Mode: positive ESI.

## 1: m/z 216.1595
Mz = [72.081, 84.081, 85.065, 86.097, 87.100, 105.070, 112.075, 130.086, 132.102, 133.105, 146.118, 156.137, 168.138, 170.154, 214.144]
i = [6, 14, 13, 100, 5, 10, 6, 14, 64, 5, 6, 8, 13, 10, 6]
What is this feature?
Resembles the [M+H]+ spectrum of 3-hydroxypentanoyl leucine (CCC(O)CC(=O)NC(CC(C)C)C(=O)O, m/z 232.1543); the precursor differs by -O. 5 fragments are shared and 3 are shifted. Ion C11H22NO3+, neutral C11H21NO3. Most simply one oxygen fewer (a deoxy form), position undetermined. The link is tentative. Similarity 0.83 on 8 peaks. Observed at 417 s.
Annotated peaks: m/z 84.081 C5H10N+; m/z 85.065 C5H9O+; m/z 86.097 C5H12N+; m/z 112.075 C6H10NO+; m/z 130.086 C6H12NO2+ (loss of C5H10O); m/z 132.102 C6H14NO2+ (loss of C5H8O); m/z 168.138 C10H18NO+ (loss of CH4O2); m/z 170.154 C10H20NO+ (loss of CH2O2)

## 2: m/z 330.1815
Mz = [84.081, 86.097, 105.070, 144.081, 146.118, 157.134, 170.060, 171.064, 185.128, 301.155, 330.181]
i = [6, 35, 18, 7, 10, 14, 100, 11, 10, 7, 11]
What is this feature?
Ion formula probably C18H24N3O3+. (p = 0.67). Observed at 385 s.
Annotated peaks: m/z 84.081 C5H10N+; m/z 86.097 C5H12N+; m/z 105.070 C8H9+; m/z 144.081 C10H10N+; m/z 146.118 C7H16NO2+; m/z 157.134 C8H17N2O+; m/z 170.060 C11H8NO+; m/z 185.128 C9H17N2O2+; m/z 301.155 C17H21N2O3+ (loss of CH3N); m/z 330.181 C18H24N3O3+ (precursor)

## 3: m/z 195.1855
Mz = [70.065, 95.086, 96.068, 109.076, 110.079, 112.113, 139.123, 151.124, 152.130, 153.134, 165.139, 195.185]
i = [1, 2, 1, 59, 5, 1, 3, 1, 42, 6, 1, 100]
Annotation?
The ion is C12H23N2+. (p = 1.00). Observed at 395 s.
Annotated peaks: m/z 109.076 C6H9N2+ (loss of C6H14); m/z 139.123 C8H15N2+ (loss of C4H8); m/z 195.185 C12H23N2+ (precursor)

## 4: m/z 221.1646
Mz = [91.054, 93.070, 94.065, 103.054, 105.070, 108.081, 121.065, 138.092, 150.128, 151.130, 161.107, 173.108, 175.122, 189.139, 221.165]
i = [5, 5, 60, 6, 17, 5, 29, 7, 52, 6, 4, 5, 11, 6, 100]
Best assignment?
Likely formula C13H20N2O ([M+H]+, ion C13H21N2O+). (p = 0.86). Observed at 393 s.
Annotated peaks: m/z 91.054 C7H7+; m/z 93.070 C7H9+; m/z 94.065 C6H8N+; m/z 103.054 C8H7+; m/z 105.070 C8H9+; m/z 108.081 C7H10N+; m/z 121.065 C8H9O+; m/z 138.092 C8H12NO+ (loss of C5H9N); m/z 150.128 C10H16N+ (loss of C3H5NO); m/z 161.107 C10H13N2+ (loss of C3H8O); m/z 173.108 C11H13N2+ (loss of C2H8O); m/z 189.139 C12H17N2+ (loss of CH4O); m/z 221.165 C13H21N2O+ (precursor)

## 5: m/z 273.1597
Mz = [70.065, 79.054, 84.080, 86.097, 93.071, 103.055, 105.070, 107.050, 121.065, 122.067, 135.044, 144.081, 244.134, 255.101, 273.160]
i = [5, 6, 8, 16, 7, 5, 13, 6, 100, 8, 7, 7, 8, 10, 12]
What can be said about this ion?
Likely formula C16H20N2O2 ([M+H]+, ion C16H21N2O2+). (p = 0.78). Observed at 346 s.
Annotated peaks: m/z 70.065 C4H8N+; m/z 79.054 C6H7+; m/z 84.080 C5H10N+; m/z 86.097 C5H12N+; m/z 93.071 C7H9+; m/z 105.070 C8H9+; m/z 107.050 C7H7O+; m/z 121.065 C8H9O+; m/z 135.044 C8H7O2+; m/z 144.081 C10H10N+; m/z 244.134 C15H18NO2+ (loss of CH3N); m/z 273.160 C16H21N2O2+ (precursor)

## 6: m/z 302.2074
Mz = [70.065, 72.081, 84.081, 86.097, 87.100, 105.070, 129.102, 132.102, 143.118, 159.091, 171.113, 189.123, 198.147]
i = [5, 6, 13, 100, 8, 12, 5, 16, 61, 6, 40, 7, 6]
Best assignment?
Likely formula C14H27N3O4 ([M+H]+, ion C14H28N3O4+). (p = 0.96). Observed at 308 s.
Possible structures for C14H27N3O4 [M+H]+ (probability): Gly-Ile-Ile, CCC(C)C(NC(=O)C(NC(=O)CN)C(C)CC)C(=O)O, p=17%; Gly-Leu-Ile, CCC(C)C(NC(=O)C(CC(C)C)NC(=O)CN)C(=O)O, p=5%; Gly-Ile-Leu, CCC(C)C(NC(=O)CN)C(=O)NC(CC(C)C)C(=O)O, p=4%; none of these, p=74%
Annotated peaks: m/z 70.065 C4H8N+; m/z 72.081 C4H10N+; m/z 84.081 C5H10N+; m/z 86.097 C5H12N+; m/z 105.070 C8H9+; m/z 129.102 C6H13N2O+; m/z 132.102 C6H14NO2+; m/z 143.118 C7H15N2O+; m/z 159.091 C10H11N2+; m/z 171.113 C8H15N2O2+; m/z 189.123 C8H17N2O3+

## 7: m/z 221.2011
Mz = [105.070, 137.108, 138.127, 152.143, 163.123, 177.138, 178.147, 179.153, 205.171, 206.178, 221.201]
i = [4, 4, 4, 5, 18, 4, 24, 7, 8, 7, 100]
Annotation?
Likely formula C14H24N2 ([M+H]+, ion C14H25N2+). (p = 0.97). Observed at 419 s.
Possible structures for C14H24N2 [M+H]+ (probability): 2,5-dimethyl-3,6-bis(2-methylpropyl)pyrazine, Cc1nc(CC(C)C)c(C)nc1CC(C)C, p=8%; 2-methyl-3,5,6-tri(propan-2-yl)pyrazine, Cc1nc(C(C)C)c(C(C)C)nc1C(C)C, p=4%; none of these, p=88%
Annotated peaks: m/z 105.070 C8H9+; m/z 137.108 C8H13N2+ (loss of C6H12); m/z 138.127 C9H16N+ (loss of C5H9N); m/z 152.143 C10H18N+ (loss of C4H7N); m/z 163.123 C10H15N2+ (loss of C4H10); m/z 177.138 C11H17N2+ (loss of C3H8); m/z 178.147 C11H18N2+•; m/z 206.178 C13H22N2+•; m/z 221.201 C14H25N2+ (precursor)

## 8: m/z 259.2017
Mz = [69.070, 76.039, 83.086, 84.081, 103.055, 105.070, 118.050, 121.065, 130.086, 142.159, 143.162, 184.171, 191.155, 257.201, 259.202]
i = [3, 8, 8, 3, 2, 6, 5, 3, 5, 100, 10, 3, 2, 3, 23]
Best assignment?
Likely formula C13H26N2O3 ([M+H]+, ion C13H27N2O3+). Class: Carboxylic acids and derivatives. (p = 0.98). Observed at 434 s.
Possible structures for C13H26N2O3 [M+H]+ (probability): CCCCCCCCC(N)CC(=O)NCC(=O)O (in silico), p=20%; none of these, p=80%
Annotated peaks: m/z 76.039 C2H6NO2+; m/z 83.086 C6H11+; m/z 105.070 C8H9+; m/z 118.050 C4H8NO3+; m/z 130.086 C6H12NO2+; m/z 142.159 C9H20N+; m/z 259.202 C13H27N2O3+ (precursor)

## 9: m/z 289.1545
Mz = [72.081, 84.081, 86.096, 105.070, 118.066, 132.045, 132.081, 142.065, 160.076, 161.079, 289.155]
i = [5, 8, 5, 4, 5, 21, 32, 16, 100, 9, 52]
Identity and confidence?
Ion formula probably C16H21N2O3+. (p = 0.55). Observed at 208 s.
Annotated peaks: m/z 72.081 C4H10N+; m/z 84.081 C5H10N+; m/z 86.096 C5H12N+; m/z 105.070 C8H9+; m/z 118.066 C8H8N+; m/z 132.045 C8H6NO+; m/z 132.081 C9H10N+; m/z 142.065 C10H8N+; m/z 160.076 C10H10NO+; m/z 289.155 C16H21N2O3+ (precursor)

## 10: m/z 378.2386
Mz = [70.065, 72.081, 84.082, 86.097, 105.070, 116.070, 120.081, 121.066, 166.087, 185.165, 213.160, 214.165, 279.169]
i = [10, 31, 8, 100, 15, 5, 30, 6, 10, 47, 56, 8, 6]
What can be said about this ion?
Likely formula C20H31N3O4 ([M+H]+, ion C20H32N3O4+). Class: Polypeptides. (p = 0.98). Observed at 366 s.
Possible structures for C20H31N3O4 [M+H]+ (probability): Ile-Val-Phe, CCC(C)C(N)C(=O)NC(C(=O)NC(Cc1ccccc1)C(=O)O)C(C)C, p=44%; Leu-Val-Phe, CC(C)CC(N)C(=O)NC(C(=O)NC(Cc1ccccc1)C(=O)O)C(C)C, p=4%; Val-Ile-Phe, CCC(C)C(NC(=O)C(N)C(C)C)C(=O)NC(Cc1ccccc1)C(=O)O, p=3%; none of these, p=49%
Annotated peaks: m/z 70.065 C4H8N+; m/z 72.081 C4H10N+; m/z 86.097 C5H12N+; m/z 105.070 C8H9+; m/z 116.070 C5H10NO2+; m/z 120.081 C8H10N+; m/z 121.066 C8H9O+; m/z 166.087 C9H12NO2+; m/z 185.165 C10H21N2O+; m/z 213.160 C11H21N2O2+

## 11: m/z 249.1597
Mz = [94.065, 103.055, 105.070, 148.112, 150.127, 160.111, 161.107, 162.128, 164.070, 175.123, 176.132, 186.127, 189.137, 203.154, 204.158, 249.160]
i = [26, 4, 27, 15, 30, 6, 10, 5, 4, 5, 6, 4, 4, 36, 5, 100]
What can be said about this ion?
Likely formula C14H20N2O2 ([M+H]+, ion C14H21N2O2+). (p = 0.82). Observed at 429 s.
Annotated peaks: m/z 94.065 C6H8N+; m/z 105.070 C8H9+; m/z 148.112 C10H14N+; m/z 150.127 C10H16N+ (loss of C4H5NO2); m/z 160.111 C11H14N+ (loss of C3H7NO2); m/z 161.107 C10H13N2+ (loss of C4H8O2); m/z 162.128 C11H16N+ (loss of C3H5NO2); m/z 164.070 C9H10NO2+ (loss of C5H11N); m/z 175.123 C11H15N2+ (loss of C3H6O2); m/z 186.127 C13H16N+ (loss of CH5NO2); m/z 203.154 C13H19N2+ (loss of CH2O2); m/z 249.160 C14H21N2O2+ (precursor)

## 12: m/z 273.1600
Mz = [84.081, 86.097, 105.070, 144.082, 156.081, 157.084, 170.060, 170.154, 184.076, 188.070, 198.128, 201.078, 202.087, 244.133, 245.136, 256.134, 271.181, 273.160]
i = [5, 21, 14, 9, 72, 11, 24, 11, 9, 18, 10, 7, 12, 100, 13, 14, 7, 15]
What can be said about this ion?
Likely formula C16H20N2O2 ([M+H]+, ion C16H21N2O2+). (p = 0.71). Observed at 387 s.
Possible structures for C16H20N2O2 [M+H]+ (probability): CC(C)CC1NC(C(=O)O)Cc2c1[nH]c1ccccc21, p=12%; CCCCC1NC(C(=O)O)Cc2c1[nH]c1ccccc21, p=8%; CCCCOC(=O)C1NCCc2c1[nH]c1ccccc21, p=4%; none of these, p=76%
Annotated peaks: m/z 84.081 C5H10N+; m/z 86.097 C5H12N+; m/z 105.070 C8H9+; m/z 144.082 C10H10N+; m/z 156.081 C11H10N+; m/z 170.060 C11H8NO+; m/z 184.076 C12H10NO+ (loss of C4H11NO); m/z 188.070 C11H10NO2+ (loss of C5H11N); m/z 198.128 C14H16N+ (loss of C2H5NO2); m/z 202.087 C12H12NO2+ (loss of C4H9N); m/z 244.133 C15H18NO2+ (loss of CH3N); m/z 256.134 C16H18NO2+ (loss of NH3); m/z 273.160 C16H21N2O2+ (precursor)

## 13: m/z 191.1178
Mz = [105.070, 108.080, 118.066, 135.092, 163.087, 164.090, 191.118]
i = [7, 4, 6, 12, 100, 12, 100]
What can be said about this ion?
Likely formula C11H14N2O ([M+H]+, ion C11H15N2O+). (p = 0.87). Observed at 430 s.
Annotated peaks: m/z 105.070 C8H9+ (loss of C3H6N2O); m/z 108.080 C7H10N+ (loss of C4H5NO); m/z 118.066 C8H8N+ (loss of C3H7NO); m/z 135.092 C8H11N2+ (loss of C3H4O); m/z 163.087 C9H11N2O+ (loss of C2H4); m/z 191.118 C11H15N2O+ (precursor)

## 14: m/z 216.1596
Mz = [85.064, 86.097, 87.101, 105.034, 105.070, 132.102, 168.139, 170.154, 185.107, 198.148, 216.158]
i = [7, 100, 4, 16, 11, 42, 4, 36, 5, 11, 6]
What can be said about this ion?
Likely formula C11H21NO3 ([M+H]+, ion C11H22NO3+). Class: Carboxylic acids and derivatives. (p = 0.97). Observed at 384 s.
Possible structures for C11H21NO3 [M+H]+ (probability): 4-methyl-2-(3-methylbutanoylamino)pentanoic acid, CC(C)CC(=O)NC(CC(C)C)C(=O)O (in silico), p=5%; 4-methyl-2-(2-methylbutanoylamino)pentanoic acid, CCC(C)C(=O)NC(CC(C)C)C(=O)O, p=5%; none of these, p=90%
Annotated peaks: m/z 85.064 C5H9O+; m/z 86.097 C5H12N+; m/z 105.034 C7H5O+; m/z 105.070 C8H9+; m/z 132.102 C6H14NO2+ (loss of C5H8O); m/z 168.139 C10H18NO+ (loss of CH4O2); m/z 170.154 C10H20NO+ (loss of CH2O2); m/z 198.148 C11H20NO2+ (loss of H2O); m/z 216.158 C11H22NO3+ (precursor)

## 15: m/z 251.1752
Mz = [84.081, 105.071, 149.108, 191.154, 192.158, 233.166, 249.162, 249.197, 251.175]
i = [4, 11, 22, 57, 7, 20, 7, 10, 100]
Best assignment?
The ion is C14H23N2O2+. (p = 1.00). Observed at 356 s.
Annotated peaks: m/z 84.081 C5H10N+; m/z 105.071 C8H9+; m/z 149.108 C9H13N2+; m/z 191.154 C12H19N2+ (loss of C2H4O2); m/z 233.166 C14H21N2O+ (loss of H2O); m/z 251.175 C14H23N2O2+ (precursor)

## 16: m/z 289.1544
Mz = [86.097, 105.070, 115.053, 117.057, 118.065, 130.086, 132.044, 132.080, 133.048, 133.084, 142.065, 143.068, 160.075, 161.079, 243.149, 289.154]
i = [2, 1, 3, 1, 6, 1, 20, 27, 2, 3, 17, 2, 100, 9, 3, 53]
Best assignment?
Ion formula probably C16H21N2O3+. (p = 0.55). Observed at 233 s.
Annotated peaks: m/z 118.065 C8H8N+; m/z 132.044 C8H6NO+; m/z 132.080 C9H10N+; m/z 142.065 C10H8N+; m/z 160.075 C10H10NO+; m/z 289.154 C16H21N2O3+ (precursor)

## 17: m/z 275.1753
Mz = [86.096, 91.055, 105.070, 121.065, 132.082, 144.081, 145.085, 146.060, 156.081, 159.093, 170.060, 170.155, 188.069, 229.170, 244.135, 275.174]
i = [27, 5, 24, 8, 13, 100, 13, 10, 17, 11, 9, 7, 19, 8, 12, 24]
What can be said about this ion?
Likely formula C16H22N2O2 ([M+H]+, ion C16H23N2O2+). (p = 0.91). Observed at 379 s.
Annotated peaks: m/z 86.096 C5H12N+; m/z 91.055 C7H7+; m/z 105.070 C8H9+; m/z 121.065 C8H9O+; m/z 132.082 C9H10N+; m/z 144.081 C10H10N+; m/z 146.060 C9H8NO+; m/z 156.081 C11H10N+; m/z 159.093 C10H11N2+; m/z 170.155 C10H20NO+; m/z 229.170 C15H21N2+ (loss of CH2O2); m/z 275.174 C16H23N2O2+ (precursor)

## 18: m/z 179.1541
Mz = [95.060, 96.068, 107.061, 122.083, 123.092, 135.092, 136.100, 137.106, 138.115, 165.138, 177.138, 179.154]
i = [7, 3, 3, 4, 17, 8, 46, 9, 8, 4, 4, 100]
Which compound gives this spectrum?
Likely formula C11H18N2 ([M+H]+, ion C11H19N2+). (p = 0.77). Observed at 330 s.
Annotated peaks: m/z 95.060 C5H7N2+ (loss of C6H12); m/z 107.061 C6H7N2+ (loss of C5H12); m/z 123.092 C7H11N2+ (loss of C4H8); m/z 135.092 C8H11N2+ (loss of C3H8); m/z 136.100 C8H12N2+•; m/z 165.138 C10H17N2+ (loss of CH2); m/z 179.154 C11H19N2+ (precursor)

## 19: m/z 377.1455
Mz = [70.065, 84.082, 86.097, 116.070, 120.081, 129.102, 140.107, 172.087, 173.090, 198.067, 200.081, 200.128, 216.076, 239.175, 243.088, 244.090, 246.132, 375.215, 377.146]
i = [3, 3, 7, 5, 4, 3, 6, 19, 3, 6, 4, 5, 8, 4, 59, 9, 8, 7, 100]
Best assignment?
Formula C17H20N4O6, ion [M+H]+. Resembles Riboflavin (Cc1cc2nc3c(=O)[nH]c(=O)nc-3n(CC(O)C(O)C(O)CO)c2cc1C) but not peak for peak; possibly an isomer. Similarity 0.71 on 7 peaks. Observed at 300 s.
Annotated peaks: m/z 172.087 C10H10N3+; m/z 198.067 C13H10O2+•; m/z 200.081 C11H10N3O+; m/z 216.076 C11H10N3O2+; m/z 377.146 C17H21N4O6+ (precursor)

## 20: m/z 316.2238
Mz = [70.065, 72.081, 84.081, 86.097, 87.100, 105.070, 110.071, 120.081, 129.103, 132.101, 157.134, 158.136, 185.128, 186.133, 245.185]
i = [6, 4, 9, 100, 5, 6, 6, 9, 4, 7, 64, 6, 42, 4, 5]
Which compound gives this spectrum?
Likely formula C15H29N3O4 ([M+H]+, ion C15H30N3O4+). (p = 0.99). Observed at 304 s.
Possible structures for C15H29N3O4 [M+H]+ (probability): Ala-Ile-Ile, CCC(C)C(NC(=O)C(NC(=O)C(C)N)C(C)CC)C(=O)O, p=8%; Ala-Ile-Leu, CCC(C)C(NC(=O)C(C)N)C(=O)NC(CC(C)C)C(=O)O, p=6%; Ala-Leu-Ile, CCC(C)C(NC(=O)C(CC(C)C)NC(=O)C(C)N)C(=O)O, p=5%; Ala-Leu-Leu, CC(C)CC(NC(=O)C(CC(C)C)NC(=O)C(C)N)C(=O)O, p=3%; none of these, p=78%
Annotated peaks: m/z 70.065 C4H8N+; m/z 84.081 C5H10N+; m/z 86.097 C5H12N+; m/z 105.070 C8H9+; m/z 110.071 C5H8N3+; m/z 120.081 C8H10N+; m/z 132.101 C6H14NO2+; m/z 157.134 C8H17N2O+; m/z 185.128 C9H17N2O2+; m/z 245.185 C12H25N2O3+ (loss of C3H5NO)

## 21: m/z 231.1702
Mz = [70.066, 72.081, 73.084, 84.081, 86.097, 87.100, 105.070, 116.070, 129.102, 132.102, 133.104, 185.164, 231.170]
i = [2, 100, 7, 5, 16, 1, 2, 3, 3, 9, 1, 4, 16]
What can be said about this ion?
Likely formula C11H22N2O3 ([M+H]+, ion C11H23N2O3+). (p = 0.98). Observed at 300 s.
Possible structures for C11H22N2O3 [M+H]+ (probability): Valylleucine, CC(C)CC(NC(=O)C(N)C(C)C)C(=O)O, p=8%; ValylIsoleucine, CCC(C)C(NC(=O)C(N)C(C)C)C(=O)O, p=5%; none of these, p=87%
Annotated peaks: m/z 72.081 C4H10N+; m/z 84.081 C5H10N+; m/z 86.097 C5H12N+; m/z 132.102 C6H14NO2+ (loss of C5H9NO); m/z 231.170 C11H23N2O3+ (precursor)

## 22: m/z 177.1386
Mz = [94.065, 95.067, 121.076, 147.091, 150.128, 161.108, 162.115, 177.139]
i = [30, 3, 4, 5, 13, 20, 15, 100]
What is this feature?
Likely formula C11H16N2 ([M+H]+, ion C11H17N2+). (p = 0.85). Observed at 400 s.
Possible structures for C11H16N2 [M+H]+ (probability): 2-tert-butyl-6,7-dihydro-1H-benzimidazole, CC(C)(C)c1nc2c([nH]1)CCC=C2, p=13%; none of these, p=87%
Annotated peaks: m/z 94.065 C6H8N+ (loss of C5H9N); m/z 121.076 C7H9N2+ (loss of C4H8); m/z 147.091 C9H11N2+ (loss of C2H6); m/z 150.128 C10H16N+ (loss of HCN); m/z 161.108 C10H13N2+ (loss of CH4); m/z 162.115 C10H14N2+•; m/z 177.139 C11H17N2+ (precursor)

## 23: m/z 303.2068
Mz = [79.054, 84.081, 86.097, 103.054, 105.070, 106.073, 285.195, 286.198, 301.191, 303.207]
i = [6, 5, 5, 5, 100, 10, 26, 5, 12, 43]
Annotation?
Likely formula C18H26N2O2 ([M+H]+, ion C18H27N2O2+). (p = 0.83). Observed at 398 s.
Annotated peaks: m/z 79.054 C6H7+; m/z 84.081 C5H10N+; m/z 86.097 C5H12N+; m/z 103.054 C8H7+; m/z 105.070 C8H9+; m/z 285.195 C18H25N2O+ (loss of H2O); m/z 303.207 C18H27N2O2+ (precursor)

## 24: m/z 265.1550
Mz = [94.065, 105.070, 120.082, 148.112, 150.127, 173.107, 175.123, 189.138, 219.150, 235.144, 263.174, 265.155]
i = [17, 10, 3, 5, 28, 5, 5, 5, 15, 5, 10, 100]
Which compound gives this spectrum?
Ion formula probably C14H21N2O3+. (p = 0.85). Observed at 389 s.
Annotated peaks: m/z 94.065 C6H8N+; m/z 105.070 C8H9+; m/z 120.082 C8H10N+; m/z 148.112 C10H14N+; m/z 150.127 C10H16N+; m/z 173.107 C11H13N2+ (loss of C3H8O3); m/z 175.123 C11H15N2+ (loss of C3H6O3); m/z 189.138 C12H17N2+ (loss of C2H4O3); m/z 219.150 C13H19N2O+ (loss of CH2O2); m/z 235.144 C13H19N2O2+ (loss of CH2O); m/z 265.155 C14H21N2O3+ (precursor)

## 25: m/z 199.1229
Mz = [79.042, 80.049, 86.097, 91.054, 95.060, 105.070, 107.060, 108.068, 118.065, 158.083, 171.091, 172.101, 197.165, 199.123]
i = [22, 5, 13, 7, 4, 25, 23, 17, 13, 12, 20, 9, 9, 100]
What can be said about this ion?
Likely formula C13H14N2 ([M+H]+, ion C13H15N2+). (p = 0.96). Observed at 336 s.
Annotated peaks: m/z 79.042 C5H5N+•; m/z 80.049 C5H6N+; m/z 91.054 C7H7+; m/z 95.060 C5H7N2+; m/z 105.070 C8H9+ (loss of C5H6N2); m/z 107.060 C6H7N2+ (loss of C7H8); m/z 108.068 C6H8N2+•; m/z 118.065 C8H8N+ (loss of C5H7N); m/z 158.083 C10H10N2+•; m/z 171.091 C11H11N2+ (loss of C2H4); m/z 199.123 C13H15N2+ (precursor)

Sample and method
Species: Pseudoalteromonas
MS platform: impact II
Preparation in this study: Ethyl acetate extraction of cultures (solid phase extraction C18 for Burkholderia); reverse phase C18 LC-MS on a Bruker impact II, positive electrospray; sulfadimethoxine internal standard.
Material: bacterial culture from coral isolate
Extract: dried (lyophilized) material
